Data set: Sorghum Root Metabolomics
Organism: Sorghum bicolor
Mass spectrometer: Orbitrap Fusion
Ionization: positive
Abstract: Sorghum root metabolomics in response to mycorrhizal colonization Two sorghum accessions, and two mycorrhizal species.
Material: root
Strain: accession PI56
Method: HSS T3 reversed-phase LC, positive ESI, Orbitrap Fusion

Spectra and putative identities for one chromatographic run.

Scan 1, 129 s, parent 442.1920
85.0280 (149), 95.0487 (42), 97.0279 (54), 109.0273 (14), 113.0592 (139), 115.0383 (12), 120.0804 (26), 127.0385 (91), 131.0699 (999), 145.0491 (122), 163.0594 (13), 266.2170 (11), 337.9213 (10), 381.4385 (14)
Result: The ion is C17H32NO12+.
Fragment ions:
- 85.0280 C4H5O2+
- 95.0487 C6H7O+
- 97.0279 C5H5O2+
- 113.0592 C6H9O2+
- 127.0385 C6H7O3+
- 131.0699 C6H11O3+
- 145.0491 C6H9O4+

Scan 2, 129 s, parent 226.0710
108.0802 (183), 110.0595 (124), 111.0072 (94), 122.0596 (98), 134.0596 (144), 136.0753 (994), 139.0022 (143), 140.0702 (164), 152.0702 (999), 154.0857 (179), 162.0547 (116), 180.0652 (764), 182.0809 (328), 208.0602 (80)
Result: The ion is C10H12NO5+.
Fragment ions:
- 108.0802 C7H10N+
- 110.0595 C6H8NO+
- 111.0072 C5H3O3+
- 122.0596 C7H8NO+
- 134.0596 C8H8NO+ (loss of C2H4O4)
- 136.0753 C8H10NO+ (loss of C2H2O4)
- 140.0702 C7H10NO2+ (loss of C3H2O3)
- 152.0702 C8H10NO2+ (loss of C2H2O3)
- 154.0857 C8H12NO2+ (loss of C2O3)
- 162.0547 C9H8NO2+ (loss of CH2O2 + H2O)
- 180.0652 C9H10NO3+ (loss of CH2O2)
- 182.0809 C9H12NO3+ (loss of CO2)
- 208.0602 C10H10NO4+ (loss of H2O)

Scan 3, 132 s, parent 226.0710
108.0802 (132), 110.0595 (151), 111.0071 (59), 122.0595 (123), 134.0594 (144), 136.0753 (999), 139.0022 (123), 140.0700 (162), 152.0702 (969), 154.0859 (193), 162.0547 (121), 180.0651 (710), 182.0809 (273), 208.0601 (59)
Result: The ion is C10H12NO5+.
Fragment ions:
- 108.0802 C7H10N+
- 110.0595 C6H8NO+
- 111.0071 C5H3O3+
- 122.0595 C7H8NO+
- 134.0594 C8H8NO+ (loss of C2H4O4)
- 136.0753 C8H10NO+ (loss of C2H2O4)
- 140.0700 C7H10NO2+ (loss of C3H2O3)
- 152.0702 C8H10NO2+ (loss of C2H2O3)
- 154.0859 C8H12NO2+ (loss of C2O3)
- 162.0547 C9H8NO2+ (loss of CH2O2 + H2O)
- 180.0651 C9H10NO3+ (loss of CH2O2)
- 182.0809 C9H12NO3+ (loss of CO2)
- 208.0601 C10H10NO4+ (loss of H2O)

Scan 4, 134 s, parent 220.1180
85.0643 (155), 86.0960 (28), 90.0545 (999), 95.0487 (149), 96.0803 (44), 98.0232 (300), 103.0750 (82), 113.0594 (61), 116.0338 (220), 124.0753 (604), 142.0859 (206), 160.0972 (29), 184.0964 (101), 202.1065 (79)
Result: Putatively pantothenic acid (C9H17NO5, [M+H]+): CC(C)(CO)C(O)C(=O)NCCC(=O)O. Belongs to Organic oxygen compounds > Organooxygen compounds.
Fragment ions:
- 85.0643 C5H9O+
- 90.0545 C3H8NO2+
- 95.0487 C6H7O+
- 98.0232 C4H4NO2+
- 116.0338 C4H6NO3+
- 124.0753 C7H10NO+ (loss of C2H8O4)
- 142.0859 C7H12NO2+ (loss of C2H6O3)
- 184.0964 C9H14NO3+ (loss of 2 H2O)
- 202.1065 C9H16NO4+ (loss of H2O)

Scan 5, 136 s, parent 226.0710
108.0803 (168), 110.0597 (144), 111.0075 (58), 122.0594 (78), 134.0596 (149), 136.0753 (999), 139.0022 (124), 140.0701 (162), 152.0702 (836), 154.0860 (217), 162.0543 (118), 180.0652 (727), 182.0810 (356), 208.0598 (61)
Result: Likely formula C10H11NO5 ([M+H]+, ion C10H12NO5+).
Fragment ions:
- 108.0803 C7H10N+
- 110.0597 C6H8NO+
- 111.0075 C5H3O3+
- 122.0594 C7H8NO+
- 134.0596 C8H8NO+ (loss of C2H4O4)
- 136.0753 C8H10NO+ (loss of C2H2O4)
- 140.0701 C7H10NO2+ (loss of C3H2O3)
- 152.0702 C8H10NO2+ (loss of C2H2O3)
- 154.0860 C8H12NO2+ (loss of C2O3)
- 162.0543 C9H8NO2+ (loss of CH2O2 + H2O)
- 180.0652 C9H10NO3+ (loss of CH2O2)
- 182.0810 C9H12NO3+ (loss of CO2)
- 208.0598 C10H10NO4+ (loss of H2O)

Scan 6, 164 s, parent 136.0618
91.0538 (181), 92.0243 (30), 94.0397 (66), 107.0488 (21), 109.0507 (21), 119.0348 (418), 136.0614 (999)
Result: The ion is C5H6N5+. Likely class: Imidazopyrimidines.
Fragment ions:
- 92.0243 C4H2N3+ (loss of CH4N2)
- 94.0397 C4H4N3+ (loss of CH2N2)
- 109.0507 C4H5N4+ (loss of HCN)
- 119.0348 C5H3N4+ (loss of NH3)
- 136.0614 C5H6N5+ precursor

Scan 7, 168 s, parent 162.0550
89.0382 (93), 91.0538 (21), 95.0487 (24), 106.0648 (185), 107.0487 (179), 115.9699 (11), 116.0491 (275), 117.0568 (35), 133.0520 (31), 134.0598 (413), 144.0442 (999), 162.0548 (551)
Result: Likely formula C9H7NO2 ([M+H]+, ion C9H8NO2+).
Structure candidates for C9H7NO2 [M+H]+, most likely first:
- Quinoline-4,8-diol, Oc1ccnc2c(O)cccc12 (0.06)
- quinoline-2,6-diol, Oc1ccc2nc(O)ccc2c1 (0.05)
- 1,5-isoquinolinediol, O=c1[nH]ccc2c(O)cccc12 (0.04)
- 4,6-Dihydroxyquinoline, O=c1cc[nH]c2ccc(O)cc12 (0.04)
- not listed (0.81)
Fragment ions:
- 89.0382 C7H5+ (loss of C2H3NO2)
- 106.0648 C7H8N+ (loss of C2O2)
- 107.0487 C7H7O+ (loss of C2HNO)
- 116.0491 C8H6N+ (loss of CH2O2)
- 134.0598 C8H8NO+ (loss of CO)
- 144.0442 C9H6NO+ (loss of H2O)
- 162.0548 C9H8NO2+ precursor

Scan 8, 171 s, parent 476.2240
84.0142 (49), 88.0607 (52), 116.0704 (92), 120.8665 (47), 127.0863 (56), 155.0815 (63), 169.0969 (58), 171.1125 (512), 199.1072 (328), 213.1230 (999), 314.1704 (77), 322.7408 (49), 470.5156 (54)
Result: Likely formula C20H33N3O10 ([M+H]+, ion C20H34N3O10+).
Structure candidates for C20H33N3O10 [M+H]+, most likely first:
- CC(OC1OC(CO)C(O)C(O)C1O)C(N)C(=O)N1CCCC1C(=O)N1CCCC1C(=O)O (in silico) (0.16)
- not listed (0.84)
Fragment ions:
- 116.0704 C5H10NO2+
- 127.0863 C6H11N2O+
- 155.0815 C7H11N2O2+
- 169.0969 C8H13N2O2+
- 171.1125 C8H15N2O2+
- 199.1072 C9H15N2O3+
- 213.1230 C10H17N2O3+
- 314.1704 C14H24N3O5+

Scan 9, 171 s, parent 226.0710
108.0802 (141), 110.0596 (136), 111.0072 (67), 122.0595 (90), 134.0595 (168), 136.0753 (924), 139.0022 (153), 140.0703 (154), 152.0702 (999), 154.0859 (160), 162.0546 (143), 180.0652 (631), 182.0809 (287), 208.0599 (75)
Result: Likely formula C10H11NO5 ([M+H]+, ion C10H12NO5+).
Fragment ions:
- 108.0802 C7H10N+
- 110.0596 C6H8NO+
- 111.0072 C5H3O3+
- 122.0595 C7H8NO+
- 134.0595 C8H8NO+ (loss of C2H4O4)
- 136.0753 C8H10NO+ (loss of C2H2O4)
- 140.0703 C7H10NO2+ (loss of C3H2O3)
- 152.0702 C8H10NO2+ (loss of C2H2O3)
- 154.0859 C8H12NO2+ (loss of C2O3)
- 162.0546 C9H8NO2+ (loss of CH2O2 + H2O)
- 180.0652 C9H10NO3+ (loss of CH2O2)
- 182.0809 C9H12NO3+ (loss of CO2)
- 208.0599 C10H10NO4+ (loss of H2O)

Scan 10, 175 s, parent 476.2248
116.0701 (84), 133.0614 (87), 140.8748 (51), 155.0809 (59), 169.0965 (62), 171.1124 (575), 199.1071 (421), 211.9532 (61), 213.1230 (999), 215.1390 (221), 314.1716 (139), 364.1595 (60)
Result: Likely formula C20H33N3O10 ([M+H]+, ion C20H34N3O10+).
Structure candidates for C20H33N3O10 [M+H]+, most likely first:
- CC(OC1OC(CO)C(O)C(O)C1O)C(N)C(=O)N1CCCC1C(=O)N1CCCC1C(=O)O (in silico) (0.16)
- not listed (0.84)
Fragment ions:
- 116.0701 C5H10NO2+
- 133.0614 C4H9N2O3+
- 155.0809 C7H11N2O2+
- 169.0965 C8H13N2O2+
- 171.1124 C8H15N2O2+
- 199.1071 C9H15N2O3+
- 213.1230 C10H17N2O3+
- 215.1390 C10H19N2O3+
- 314.1716 C16H26O6+•
- 364.1595 C15H26NO9+

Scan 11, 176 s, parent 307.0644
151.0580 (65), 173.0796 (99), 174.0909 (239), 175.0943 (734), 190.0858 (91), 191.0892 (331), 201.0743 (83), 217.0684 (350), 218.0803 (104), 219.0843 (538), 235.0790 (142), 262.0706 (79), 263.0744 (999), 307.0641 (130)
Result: No confident match or formula.

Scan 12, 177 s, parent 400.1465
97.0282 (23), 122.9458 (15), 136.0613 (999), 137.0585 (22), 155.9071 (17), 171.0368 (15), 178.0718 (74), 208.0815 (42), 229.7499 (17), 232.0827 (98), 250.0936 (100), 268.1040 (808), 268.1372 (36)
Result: Likely formula C15H21N5O8 ([M+H]+, ion C15H22N5O8+).
Structure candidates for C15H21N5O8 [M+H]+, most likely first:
- OCC1OC(Nc2ncnc3c2ncn3C2OC(CO)C(O)C2O)C(O)C1O (0.15)
- Nc1ncnc2c1ncn2C1OC(COC2OC(CO)C(O)C2O)C(O)C1O (0.04)
- not listed (0.81)
Fragment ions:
- 136.0613 C5H6N5+
- 178.0718 C7H8N5O+
- 232.0827 C10H10N5O2+
- 250.0936 C10H12N5O3+
- 268.1040 C10H14N5O4+

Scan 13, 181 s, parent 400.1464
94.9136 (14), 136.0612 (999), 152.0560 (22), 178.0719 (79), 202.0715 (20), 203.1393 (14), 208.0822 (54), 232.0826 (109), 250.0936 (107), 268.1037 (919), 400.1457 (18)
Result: Likely formula C15H21N5O8 ([M+H]+, ion C15H22N5O8+).
Structure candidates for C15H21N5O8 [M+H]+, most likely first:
- OCC1OC(Nc2ncnc3c2ncn3C2OC(CO)C(O)C2O)C(O)C1O (0.15)
- Nc1ncnc2c1ncn2C1OC(COC2OC(CO)C(O)C2O)C(O)C1O (0.04)
- not listed (0.81)
Fragment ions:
- 136.0612 C5H6N5+
- 178.0719 C7H8N5O+
- 208.0822 C8H10N5O2+
- 232.0826 C10H10N5O2+
- 250.0936 C10H12N5O3+
- 268.1037 C10H14N5O4+
- 400.1457 C15H22N5O8+ precursor

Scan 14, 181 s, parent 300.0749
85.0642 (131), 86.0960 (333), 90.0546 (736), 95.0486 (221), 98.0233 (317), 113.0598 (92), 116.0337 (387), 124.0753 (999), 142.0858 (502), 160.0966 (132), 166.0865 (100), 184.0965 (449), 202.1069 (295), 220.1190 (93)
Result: Likely formula C9H17NO8S ([M+H]+, ion C9H18NO8S+). Likely class: Carboxylic acids and derivatives.
Structure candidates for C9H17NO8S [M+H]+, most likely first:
- CC(C)(COS(=O)(=O)O)C(O)C(=O)NCCC(=O)O (in silico) (0.14)
- CC(C)(CO)C(OS(=O)(=O)O)C(=O)NCCC(=O)O (in silico) (0.04)
- CC(C)(CO)C(O)C(=O)NCCC(=O)OS(=O)(=O)O (0.03)
- not listed (0.79)
Fragment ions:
- 85.0642 C5H9O+
- 86.0960 C5H12N+
- 90.0546 C3H8NO2+
- 95.0486 C6H7O+
- 98.0233 C4H4NO2+
- 113.0598 C6H9O2+
- 116.0337 C4H6NO3+
- 124.0753 C7H10NO+
- 142.0858 C7H12NO2+
- 160.0966 C7H14NO3+
- 202.1069 C9H16NO4+ (loss of H2O4S)

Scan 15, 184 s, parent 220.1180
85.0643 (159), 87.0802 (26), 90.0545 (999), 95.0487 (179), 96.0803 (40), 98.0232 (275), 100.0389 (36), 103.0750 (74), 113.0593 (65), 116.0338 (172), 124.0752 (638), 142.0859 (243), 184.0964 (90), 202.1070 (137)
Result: Neutral formula C9H17NO5 ([M+H]+); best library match pantothenic acid, SMILES CC(C)(CO)C(O)C(=O)NCCC(=O)O. Class: Organic oxygen compounds / Organooxygen compounds.
Fragment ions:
- 85.0643 C5H9O+
- 90.0545 C3H8NO2+
- 95.0487 C6H7O+
- 98.0232 C4H4NO2+
- 116.0338 C4H6NO3+
- 124.0752 C7H10NO+ (loss of C2H8O4)
- 142.0859 C7H12NO2+ (loss of C2H6O3)
- 184.0964 C9H14NO3+ (loss of 2 H2O)
- 202.1070 C9H16NO4+ (loss of H2O)

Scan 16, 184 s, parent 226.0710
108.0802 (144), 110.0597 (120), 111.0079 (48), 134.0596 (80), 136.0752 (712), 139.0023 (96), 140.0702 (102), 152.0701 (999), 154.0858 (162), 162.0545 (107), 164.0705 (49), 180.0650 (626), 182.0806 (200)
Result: Likely formula C10H11NO5 ([M+H]+, ion C10H12NO5+).
Fragment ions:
- 108.0802 C7H10N+
- 110.0597 C6H8NO+
- 111.0079 C5H3O3+
- 134.0596 C8H8NO+ (loss of C2H4O4)
- 136.0752 C8H10NO+ (loss of C2H2O4)
- 140.0702 C7H10NO2+ (loss of C3H2O3)
- 152.0701 C8H10NO2+ (loss of C2H2O3)
- 154.0858 C8H12NO2+ (loss of C2O3)
- 162.0545 C9H8NO2+ (loss of CH2O2 + H2O)
- 164.0705 C9H10NO2+ (loss of CH2O3)
- 180.0650 C9H10NO3+ (loss of CH2O2)
- 182.0806 C9H12NO3+ (loss of CO2)

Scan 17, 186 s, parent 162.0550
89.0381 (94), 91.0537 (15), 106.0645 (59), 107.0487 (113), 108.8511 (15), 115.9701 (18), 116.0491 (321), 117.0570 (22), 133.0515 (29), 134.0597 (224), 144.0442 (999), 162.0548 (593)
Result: Likely formula C9H7NO2 ([M+H]+, ion C9H8NO2+).
Structure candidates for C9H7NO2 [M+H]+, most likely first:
- 2,4-Quinolinediol, Oc1cc(O)c2ccccc2n1 (0.10)
- 2,8-Quinolinediol, O=c1ccc2cccc(O)c2[nH]1 (0.06)
- quinoline-2,6-diol, Oc1ccc2nc(O)ccc2c1 (0.04)
- 7-hydroxy-1H-quinolin-2-one, O=c1ccc2ccc(O)cc2[nH]1 (0.04)
- not listed (0.76)
Fragment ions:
- 89.0381 C7H5+ (loss of C2H3NO2)
- 106.0645 C7H8N+ (loss of C2O2)
- 107.0487 C7H7O+ (loss of C2HNO)
- 116.0491 C8H6N+ (loss of CH2O2)
- 134.0597 C8H8NO+ (loss of CO)
- 144.0442 C9H6NO+ (loss of H2O)
- 162.0548 C9H8NO2+ precursor

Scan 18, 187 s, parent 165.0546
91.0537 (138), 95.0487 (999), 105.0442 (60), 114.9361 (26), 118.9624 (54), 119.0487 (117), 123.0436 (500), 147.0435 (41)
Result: The ion is C9H9O3+.
Fragment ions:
- 91.0537 C7H7+ (loss of C2H2O3)
- 95.0487 C6H7O+ (loss of C3H2O2)
- 119.0487 C8H7O+ (loss of CH2O2)
- 123.0436 C7H7O2+ (loss of C2H2O)
- 147.0435 C9H7O2+ (loss of H2O)

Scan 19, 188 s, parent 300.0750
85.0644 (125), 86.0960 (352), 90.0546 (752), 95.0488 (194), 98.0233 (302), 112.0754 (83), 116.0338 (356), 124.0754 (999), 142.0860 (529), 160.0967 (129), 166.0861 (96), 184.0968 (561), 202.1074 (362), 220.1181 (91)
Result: Likely formula C9H17NO8S ([M+H]+, ion C9H18NO8S+). Likely class: Carboxylic acids and derivatives.
Structure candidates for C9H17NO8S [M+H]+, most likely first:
- CC(C)(COS(=O)(=O)O)C(O)C(=O)NCCC(=O)O (in silico) (0.14)
- CC(C)(CO)C(OS(=O)(=O)O)C(=O)NCCC(=O)O (in silico) (0.04)
- CC(C)(CO)C(O)C(=O)NCCC(=O)OS(=O)(=O)O (0.03)
- not listed (0.79)
Fragment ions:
- 85.0644 C5H9O+
- 86.0960 C5H12N+
- 90.0546 C3H8NO2+
- 95.0488 C6H7O+
- 98.0233 C4H4NO2+
- 112.0754 C6H10NO+
- 116.0338 C4H6NO3+
- 124.0754 C7H10NO+
- 142.0860 C7H12NO2+
- 160.0967 C7H14NO3+
- 202.1074 C9H16NO4+ (loss of H2O4S)
- 220.1181 C9H18NO5+ (loss of SO3)

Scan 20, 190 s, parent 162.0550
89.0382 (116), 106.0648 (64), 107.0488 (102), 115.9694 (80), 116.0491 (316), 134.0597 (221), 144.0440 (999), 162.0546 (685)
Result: Likely formula C9H7NO2 ([M+H]+, ion C9H8NO2+).
Structure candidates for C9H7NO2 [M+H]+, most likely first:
- 2,4-Quinolinediol, Oc1cc(O)c2ccccc2n1 (0.10)
- 2,8-Quinolinediol, O=c1ccc2cccc(O)c2[nH]1 (0.06)
- quinoline-2,6-diol, Oc1ccc2nc(O)ccc2c1 (0.04)
- 7-hydroxy-1H-quinolin-2-one, O=c1ccc2ccc(O)cc2[nH]1 (0.04)
- not listed (0.76)
Fragment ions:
- 89.0382 C7H5+ (loss of C2H3NO2)
- 106.0648 C7H8N+ (loss of C2O2)
- 107.0488 C7H7O+ (loss of C2HNO)
- 116.0491 C8H6N+ (loss of CH2O2)
- 134.0597 C8H8NO+ (loss of CO)
- 144.0440 C9H6NO+ (loss of H2O)
- 162.0546 C9H8NO2+ precursor

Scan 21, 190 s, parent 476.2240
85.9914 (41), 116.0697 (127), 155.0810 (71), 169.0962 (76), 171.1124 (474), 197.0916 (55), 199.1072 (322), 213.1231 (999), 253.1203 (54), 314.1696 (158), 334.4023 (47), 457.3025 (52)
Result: Likely formula C20H33N3O10 ([M+H]+, ion C20H34N3O10+).
Structure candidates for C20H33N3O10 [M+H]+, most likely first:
- CC(OC1OC(CO)C(O)C(O)C1O)C(N)C(=O)N1CCCC1C(=O)N1CCCC1C(=O)O (in silico) (0.16)
- not listed (0.84)
Fragment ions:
- 116.0697 C5H10NO2+
- 155.0810 C7H11N2O2+
- 169.0962 C8H13N2O2+
- 171.1124 C8H15N2O2+
- 197.0916 C9H13N2O3+
- 199.1072 C9H15N2O3+
- 213.1231 C10H17N2O3+
- 314.1696 C14H24N3O5+

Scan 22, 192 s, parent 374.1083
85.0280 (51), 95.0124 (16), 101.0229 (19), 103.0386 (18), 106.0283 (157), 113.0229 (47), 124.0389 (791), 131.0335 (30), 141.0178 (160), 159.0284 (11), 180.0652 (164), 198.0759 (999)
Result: The ion is C15H20NO10+. Likely class: Organooxygen compounds.
Fragment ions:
- 85.0280 C4H5O2+
- 106.0283 C6H4NO+
- 113.0229 C5H5O3+
- 124.0389 C6H6NO2+
- 141.0178 C6H5O4+
- 180.0652 C9H10NO3+
- 198.0759 C9H12NO4+

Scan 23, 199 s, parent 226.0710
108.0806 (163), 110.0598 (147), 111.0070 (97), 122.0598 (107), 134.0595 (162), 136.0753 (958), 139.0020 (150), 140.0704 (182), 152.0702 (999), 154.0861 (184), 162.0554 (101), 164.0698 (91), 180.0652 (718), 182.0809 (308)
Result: Likely formula C10H11NO5 ([M+H]+, ion C10H12NO5+).
Fragment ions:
- 108.0806 C7H10N+
- 110.0598 C6H8NO+
- 111.0070 C5H3O3+
- 122.0598 C7H8NO+
- 134.0595 C8H8NO+ (loss of C2H4O4)
- 136.0753 C8H10NO+ (loss of C2H2O4)
- 140.0704 C7H10NO2+ (loss of C3H2O3)
- 152.0702 C8H10NO2+ (loss of C2H2O3)
- 154.0861 C8H12NO2+ (loss of C2O3)
- 162.0554 C9H8NO2+ (loss of CH2O2 + H2O)
- 164.0698 C9H10NO2+ (loss of CH2O3)
- 180.0652 C9H10NO3+ (loss of CH2O2)
- 182.0809 C9H12NO3+ (loss of CO2)

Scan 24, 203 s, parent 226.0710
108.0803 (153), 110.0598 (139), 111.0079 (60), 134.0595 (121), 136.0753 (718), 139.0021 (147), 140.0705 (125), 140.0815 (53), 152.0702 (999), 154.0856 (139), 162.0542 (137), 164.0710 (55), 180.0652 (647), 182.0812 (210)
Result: Likely formula C10H11NO5 ([M+H]+, ion C10H12NO5+).
Fragment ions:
- 108.0803 C7H10N+
- 110.0598 C6H8NO+
- 111.0079 C5H3O3+
- 134.0595 C8H8NO+ (loss of C2H4O4)
- 136.0753 C8H10NO+ (loss of C2H2O4)
- 140.0705 C7H10NO2+ (loss of C3H2O3)
- 152.0702 C8H10NO2+ (loss of C2H2O3)
- 154.0856 C8H12NO2+ (loss of C2O3)
- 162.0542 C9H8NO2+ (loss of CH2O2 + H2O)
- 164.0710 C9H10NO2+ (loss of CH2O3)
- 180.0652 C9H10NO3+ (loss of CH2O2)
- 182.0812 C9H12NO3+ (loss of CO2)

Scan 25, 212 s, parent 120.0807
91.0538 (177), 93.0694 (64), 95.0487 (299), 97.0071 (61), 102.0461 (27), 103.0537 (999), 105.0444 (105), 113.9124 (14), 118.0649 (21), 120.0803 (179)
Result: The ion is C8H10N+.
Fragment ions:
- 91.0538 C7H7+ (loss of CH3N)
- 93.0694 C7H9+ (loss of HCN)
- 103.0537 C8H7+ (loss of NH3)
- 120.0803 C8H10N+ precursor

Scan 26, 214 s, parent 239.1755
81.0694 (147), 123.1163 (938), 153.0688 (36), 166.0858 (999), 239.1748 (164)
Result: Likely formula C13H22N2O2 ([M+H]+, ion C13H23N2O2+).
Structure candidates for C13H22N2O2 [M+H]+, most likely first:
- 1-(2,2,6,6-tetramethylpiperidin-4-yl)pyrrolidine-2,5-dione, CC1(C)CC(N2C(=O)CCC2=O)CC(C)(C)N1 (0.49)
- 1-(2,2,6,6-tetramethylpiperidin-4-yl)pyrrolidine-2,4-dione, CC1(C)CC(N2CC(=O)CC2=O)CC(C)(C)N1 (0.12)
- 3-(2,2,6,6-tetramethylpiperidin-4-yl)pyrrolidine-2,5-dione, CC1(C)CC(C2CC(=O)NC2=O)CC(C)(C)N1 (0.04)
- not listed (0.35)
Fragment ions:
- 81.0694 C6H9+
- 123.1163 C9H15+
- 166.0858 C9H12NO2+ (loss of C4H11N)
- 239.1748 C13H23N2O2+ precursor

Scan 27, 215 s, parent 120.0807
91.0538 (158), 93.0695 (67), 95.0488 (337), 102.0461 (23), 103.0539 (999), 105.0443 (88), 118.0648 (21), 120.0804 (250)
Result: The ion is C8H10N+.
Fragment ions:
- 91.0538 C7H7+ (loss of CH3N)
- 93.0695 C7H9+ (loss of HCN)
- 103.0539 C8H7+ (loss of NH3)
- 120.0804 C8H10N+ precursor

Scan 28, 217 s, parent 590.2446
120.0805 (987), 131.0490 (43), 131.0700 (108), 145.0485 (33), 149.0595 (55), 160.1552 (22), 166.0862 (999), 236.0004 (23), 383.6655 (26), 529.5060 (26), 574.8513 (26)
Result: The ion is C26H40NO14+. Likely class: Carboxylic acids and derivatives.
Fragment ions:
- 120.0805 C8H10N+
- 131.0490 C9H7O+
- 131.0700 C6H11O3+
- 149.0595 C9H9O2+
- 166.0862 C9H12NO2+

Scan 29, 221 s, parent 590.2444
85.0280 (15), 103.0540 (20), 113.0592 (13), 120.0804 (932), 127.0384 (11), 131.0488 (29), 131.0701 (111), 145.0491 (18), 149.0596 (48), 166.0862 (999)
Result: The ion is C26H40NO14+. Likely class: Carboxylic acids and derivatives.
Fragment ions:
- 120.0804 C8H10N+
- 131.0701 C6H11O3+
- 149.0596 C9H9O2+
- 166.0862 C9H12NO2+

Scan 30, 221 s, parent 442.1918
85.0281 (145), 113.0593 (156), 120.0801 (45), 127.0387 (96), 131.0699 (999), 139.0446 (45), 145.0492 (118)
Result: The ion is C17H32NO12+.
Fragment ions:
- 85.0281 C4H5O2+
- 113.0593 C6H9O2+
- 127.0387 C6H7O3+
- 131.0699 C6H11O3+
- 145.0492 C6H9O4+

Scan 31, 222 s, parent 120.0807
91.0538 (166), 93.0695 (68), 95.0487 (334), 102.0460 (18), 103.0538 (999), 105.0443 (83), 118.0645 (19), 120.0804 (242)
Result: The ion is C8H10N+.
Fragment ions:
- 91.0538 C7H7+ (loss of CH3N)
- 93.0695 C7H9+ (loss of HCN)
- 103.0538 C8H7+ (loss of NH3)
- 120.0804 C8H10N+ precursor

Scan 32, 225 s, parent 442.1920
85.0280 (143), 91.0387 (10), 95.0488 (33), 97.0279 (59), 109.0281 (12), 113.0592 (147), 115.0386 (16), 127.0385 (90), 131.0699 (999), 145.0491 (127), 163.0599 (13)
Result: Likely formula C17H28O12 ([M+NH4]+, ion C17H32NO12+).
Fragment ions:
- 85.0280 C4H5O2+
- 97.0279 C5H5O2+
- 113.0592 C6H9O2+
- 127.0385 C6H7O3+
- 131.0699 C6H11O3+
- 145.0491 C6H9O4+

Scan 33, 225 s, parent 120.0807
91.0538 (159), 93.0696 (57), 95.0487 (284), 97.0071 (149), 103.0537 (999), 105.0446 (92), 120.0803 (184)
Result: The ion is C8H10N+.
Fragment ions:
- 91.0538 C7H7+ (loss of CH3N)
- 93.0696 C7H9+ (loss of HCN)
- 103.0537 C8H7+ (loss of NH3)
- 120.0803 C8H10N+ precursor
